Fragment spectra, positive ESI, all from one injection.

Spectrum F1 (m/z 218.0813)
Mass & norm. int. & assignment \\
144.0823 & 0.175 & C10H10N+ loss of C2H2O3 \\
145.0649 & 0.042 & C10H9O+ loss of C2H3NO2 \\
145.0843 & 0.045 &  \\
172.0764 & 1.000 & C11H10NO+ loss of CH2O2 \\
173.0789 & 0.154 &  \\
200.0707 & 0.116 & C12H10NO2+ loss of H2O \\
218.0824 & 0.055 & precursor \\
C12H12NO3+; most likely C12H11NO3 as [M+H]+. No structure assigned. (p = 0.94). Elutes at 3.2 min.

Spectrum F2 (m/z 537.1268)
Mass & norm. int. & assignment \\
133.0500 & 0.067 & C5H9O4+ \\
148.0488 & 0.045 &  \\
159.0923 & 0.071 & C10H11N2+ \\
192.0625 & 0.055 &  \\
192.1231 & 0.056 &  \\
197.0658 & 0.042 &  \\
197.0930 & 0.045 & C9H13N2O3+ \\
201.0898 & 0.042 &  \\
213.1251 & 0.150 &  \\
219.0895 & 0.042 & C13H12N2Na+ \\
227.1424 & 0.045 &  \\
228.0777 & 0.042 & C15H11NNa+ \\
249.1556 & 0.043 &  \\
251.1392 & 0.043 &  \\
258.0818 & 0.224 &  \\
258.1354 & 0.044 &  \\
259.0742 & 0.049 & C16H12NaO2+ \\
276.1425 & 0.072 &  \\
277.1356 & 0.051 & C18H17N2O+ \\
280.0590 & 1.000 & C14H11NNaO4+ \\
281.0624 & 0.199 &  \\
281.1346 & 0.048 &  \\
296.0136 & 0.048 &  \\
298.0737 & 0.062 & C16H12NO5+ \\
321.0769 & 0.041 & C19H13O5+ \\
321.1419 & 0.046 & C23H17N2+ \\
332.0442 & 0.178 &  \\
333.0364 & 0.053 &  \\
350.0538 & 0.150 &  \\
C28H22N2NaO8+; most likely C14H11NO4 as [2M+Na]+. No structure assigned. Another ion of the same compound would help confirm this. (p = 0.91). Elutes at 3.3 min.

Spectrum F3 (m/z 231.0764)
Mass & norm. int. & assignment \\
96.0453 & 0.051 & C5H6NO+ loss of C7H5NO2 \\
103.0578 & 0.096 &  \\
106.0690 & 0.053 &  \\
112.0426 & 0.099 &  \\
120.0463 & 0.102 &  \\
124.0424 & 0.060 &  \\
124.0885 & 0.065 &  \\
130.0676 & 0.086 &  \\
134.0601 & 0.139 & C8H8NO+ loss of C4H3NO2 \\
145.0638 & 0.055 &  \\
147.0953 & 0.056 &  \\
149.0729 & 0.047 &  \\
158.0321 & 0.044 &  \\
158.0596 & 0.069 & C10H8NO+ loss of C2H3NO2 \\
160.0404 & 0.216 & C9H6NO2+ loss of C3H5NO \\
162.0595 & 0.139 &  \\
163.0433 & 0.054 &  \\
165.0714 & 0.042 &  \\
167.0692 & 0.044 &  \\
170.0555 & 0.059 &  \\
174.0786 & 0.044 &  \\
175.0881 & 0.111 & C10H11N2O+ loss of C2O2 \\
185.0739 & 0.164 &  \\
186.0548 & 1.000 & C11H8NO2+ loss of CH3NO \\
187.0603 & 0.107 &  \\
188.0328 & 0.045 &  \\
196.0082 & 0.053 &  \\
196.0400 & 0.234 &  \\
197.0689 & 0.052 &  \\
202.0544 & 0.046 &  \\
203.0824 & 0.293 & C11H11N2O2+ loss of CO \\
213.0670 & 0.353 & C12H9N2O2+ loss of H2O \\
214.0502 & 0.527 & C12H8NO3+ loss of NH3 \\
214.0730 & 0.684 & C12H10N2O2+• \\
215.0574 & 0.105 & C12H9NO3+• \\
215.0802 & 0.122 &  \\
C12H11N2O3+; most likely C12H10N2O3 as [M+H]+. No structure assigned. (p = 0.93). Elutes at 3.4 min.
Ranked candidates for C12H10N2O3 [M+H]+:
2-amino-5-(2-hydroxyanilino)cyclohexa-2,5-diene-1,4-dione, NC1=CC(=O)C(Nc2ccccc2O)=CC1=O: 0.18
4,6-diaminodibenzofuran-2,8-diol, Nc1cc(O)cc2c1oc1c(N)cc(O)cc12: 0.07
2-amino-5-(3-hydroxyanilino)cyclohexa-2,5-diene-1,4-dione, NC1=CC(=O)C(Nc2cccc(O)c2)=CC1=O: 0.06
2,8-diaminodibenzofuran-4,6-diol, Nc1cc(O)c2oc3c(O)cc(N)cc3c2c1: 0.04
not listed: 0.65

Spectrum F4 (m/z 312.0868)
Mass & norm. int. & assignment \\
103.0548 & 0.203 & C8H7+ \\
107.0528 & 0.053 &  \\
120.0801 & 0.221 &  \\
164.0313 & 0.049 &  \\
165.0186 & 0.544 & C8H5O4+ loss of C9H9NO \\
166.0228 & 0.083 &  \\
178.0512 & 0.045 & C9H8NO3+ loss of C8H6O2 \\
196.0751 & 0.059 & C13H10NO+ loss of C4H4O4 \\
202.1073 & 0.081 &  \\
220.0736 & 0.115 &  \\
238.0868 & 0.064 & C15H12NO2+ loss of C2H2O3 \\
248.0726 & 0.051 & C16H10NO2+ loss of CH2O2 + H2O \\
249.0756 & 0.053 &  \\
264.0656 & 0.090 & C16H10NO3+ loss of CH4O2 \\
265.0761 & 0.042 &  \\
266.0810 & 1.000 & C16H12NO3+ loss of CH2O2 \\
267.0849 & 0.115 &  \\
C17H14NO5+; most likely C17H13NO5 as [M+H]+. No structure assigned. (p = 0.93). Elutes at 3.8 min.

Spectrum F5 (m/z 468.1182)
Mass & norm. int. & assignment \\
109.1056 & 0.056 &  \\
117.1110 & 0.038 &  \\
119.0906 & 0.034 &  \\
120.0484 & 0.036 &  \\
121.0423 & 0.037 &  \\
123.1179 & 0.035 &  \\
134.0946 & 0.037 &  \\
135.0128 & 0.035 &  \\
162.0728 & 0.039 &  \\
188.0384 & 0.033 &  \\
232.8426 & 0.035 &  \\
242.1290 & 0.034 &  \\
244.0815 & 0.037 &  \\
256.0570 & 0.040 &  \\
259.0778 & 0.038 &  \\
275.0755 & 0.035 &  \\
283.0991 & 0.040 &  \\
314.1304 & 0.040 &  \\
331.0854 & 0.058 & C18H11N4O3+ loss of C6H4FN3 \\
333.0836 & 0.062 &  \\
337.2141 & 0.048 &  \\
346.0811 & 0.036 &  \\
347.0710 & 0.041 &  \\
350.0546 & 0.037 &  \\
353.1054 & 0.052 &  \\
357.0663 & 0.033 &  \\
359.0721 & 0.150 &  \\
360.0772 & 0.081 &  \\
381.0753 & 0.033 &  \\
412.1225 & 0.042 & C23H15FN5O2+ loss of CN2O \\
416.1047 & 0.035 &  \\
422.1124 & 0.062 & C23H14N6O3+• \\
440.1258 & 0.056 & C23H15FN7O2+ loss of CO \\
441.1215 & 0.038 &  \\
450.1113 & 0.110 & C24H13FN7O2+ loss of H2O \\
468.1198 & 1.000 & precursor \\
Formula only (level 4): ion C24H15FN7O3+; adduct uncertain. Elutes at 4.2 min.

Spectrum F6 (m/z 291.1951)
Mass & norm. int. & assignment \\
95.0520 & 0.148 &  \\
95.0877 & 0.101 &  \\
105.0710 & 0.123 & C8H9+ loss of C10H18O3 \\
107.0515 & 0.421 &  \\
107.0879 & 0.112 &  \\
109.0308 & 0.108 &  \\
109.1044 & 0.064 &  \\
111.0470 & 0.078 &  \\
119.0865 & 0.139 & C9H11+ loss of C9H16O3 \\
121.0644 & 0.082 & C8H9O+ loss of C10H18O2 \\
123.0451 & 0.164 & C7H7O2+ loss of C11H20O \\
125.0973 & 0.135 & C8H13O+ loss of C10H14O2 \\
129.0702 & 0.102 & C10H9+ loss of C8H18O3 \\
131.0884 & 0.132 &  \\
133.1001 & 0.073 &  \\
139.0773 & 0.067 &  \\
142.0775 & 0.061 &  \\
143.0866 & 0.115 & C11H11+ loss of C7H16O3 \\
145.0537 & 0.062 &  \\
145.0997 & 0.073 &  \\
149.0965 & 0.232 & C10H13O+ loss of C8H14O2 \\
151.0768 & 0.158 & C9H11O2+ loss of C9H16O \\
161.0973 & 0.108 & C11H13O+ loss of C7H14O2 \\
163.1123 & 0.117 & C11H15O+ loss of C7H12O2 \\
165.0908 & 0.203 & C10H13O2+ loss of C8H14O \\
175.1124 & 0.319 & C12H15O+ loss of C6H12O2 \\
177.1273 & 0.179 & C12H17O+ loss of C6H10O2 \\
189.1287 & 0.060 & C13H17O+ loss of C5H10O2 \\
191.1100 & 0.060 &  \\
193.1222 & 0.166 & C12H17O2+ loss of C6H10O \\
202.1081 & 0.063 &  \\
209.1203 & 0.074 &  \\
245.1902 & 1.000 & C17H25O+ loss of CH2O2 \\
246.1898 & 0.104 &  \\
273.1853 & 0.135 & C18H25O2+ loss of H2O \\
291.1950 & 0.161 & precursor \\
The ion is C18H27O3+. (p = 0.99). Elutes at 5.5 min.

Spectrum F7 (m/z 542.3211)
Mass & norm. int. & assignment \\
104.1079 & 0.339 & C5H14NO+ \\
146.9819 & 0.191 & C2H5NaO4P+ \\
337.2714 & 0.150 & C19H38NaO3+ \\
338.2756 & 0.042 &  \\
483.2480 & 1.000 & C23H41NaO7P+ loss of C3H9N \\
484.2502 & 0.214 &  \\
485.2563 & 0.043 &  \\
542.3220 & 0.100 & precursor \\
The ion is C26H50NNaO7P+. Class: Glycerophospholipids. (p = 0.99). Elutes at 5.8 min.

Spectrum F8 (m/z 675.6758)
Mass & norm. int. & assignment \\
95.0888 & 0.040 &  \\
97.1044 & 0.051 &  \\
100.0769 & 0.072 & C5H10NO+ \\
109.1027 & 0.133 &  \\
114.0936 & 0.085 &  \\
121.1018 & 0.067 & C9H13+ \\
123.1184 & 0.045 & C9H15+ \\
125.0970 & 0.060 & C8H13O+ \\
125.1322 & 0.042 & C9H17+ \\
128.1087 & 0.103 &  \\
135.1183 & 0.120 & C10H15+ \\
142.1242 & 0.075 & C8H16NO+ \\
149.1347 & 0.124 &  \\
156.1402 & 0.078 &  \\
163.1487 & 0.079 & C12H19+ \\
170.1539 & 0.066 & C10H20NO+ \\
177.1643 & 0.050 & C13H21+ \\
184.1720 & 0.070 &  \\
198.1851 & 0.082 & C12H24NO+ \\
212.2007 & 0.058 & C13H26NO+ \\
226.2200 & 0.046 &  \\
237.2277 & 0.061 &  \\
268.2608 & 0.050 &  \\
303.3053 & 0.339 & C22H39+ \\
304.3081 & 0.080 &  \\
321.3152 & 0.407 & C22H41O+ \\
322.3165 & 0.136 &  \\
338.3412 & 1.000 & C22H44NO+ \\
339.3475 & 0.277 &  \\
340.3931 & 0.195 & C23H50N+ \\
341.3963 & 0.054 &  \\
The ion is C44H87N2O2+. Class: Fatty Acyls. (p = 0.99). Elutes at 8.4 min.

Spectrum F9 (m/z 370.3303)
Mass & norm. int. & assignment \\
95.0824 & 0.090 &  \\
104.0683 & 0.042 &  \\
118.0850 & 0.101 &  \\
121.0657 & 0.045 & C8H9O+ \\
135.0841 & 0.062 &  \\
161.1002 & 0.043 &  \\
163.1541 & 0.046 &  \\
175.1093 & 0.044 &  \\
189.1587 & 0.044 &  \\
193.0908 & 0.042 &  \\
267.2879 & 0.065 &  \\
268.0028 & 0.042 &  \\
282.3134 & 0.225 &  \\
283.2806 & 0.058 &  \\
283.3134 & 0.068 &  \\
296.3445 & 0.071 &  \\
298.3123 & 0.265 & C19H40NO+ loss of C3H4O2 \\
299.0727 & 0.044 &  \\
300.2902 & 1.000 & C18H38NO2+ loss of C4H6O \\
301.2566 & 0.045 &  \\
301.2949 & 0.243 &  \\
303.2970 & 0.052 &  \\
310.3032 & 0.051 &  \\
312.3242 & 0.272 &  \\
313.3332 & 0.075 &  \\
327.3472 & 0.054 &  \\
340.0690 & 0.048 &  \\
352.3581 & 0.076 &  \\
352.3877 & 0.070 &  \\
357.0851 & 0.056 &  \\
368.3481 & 0.151 &  \\
368.4175 & 0.175 &  \\
The ion is C22H44NO3+. (p = 0.92). Elutes at 8.6 min.

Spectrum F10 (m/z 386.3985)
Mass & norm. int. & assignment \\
282.3154 & 0.812 & C19H40N+ loss of C5H12O2 \\
283.3191 & 0.138 &  \\
284.3308 & 1.000 & C19H42N+ loss of C5H10O2 \\
285.3359 & 0.175 &  \\
300.3262 & 0.791 & C19H42NO+ loss of C5H10O \\
301.3298 & 0.125 &  \\
368.3884 & 0.170 & C24H50NO+ loss of H2O \\
369.3946 & 0.044 &  \\
C24H52NO2+; most likely C24H51NO2 as [M+H]+. No structure assigned. (p = 0.72). Elutes at 9.3 min.

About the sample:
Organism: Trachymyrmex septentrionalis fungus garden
MS platform: maXis
This injection: material: fungus garden; extract: dichloromethane:methanol 2:1; method: C18 reversed phase, ESI positive, maXis Q-TOF
Data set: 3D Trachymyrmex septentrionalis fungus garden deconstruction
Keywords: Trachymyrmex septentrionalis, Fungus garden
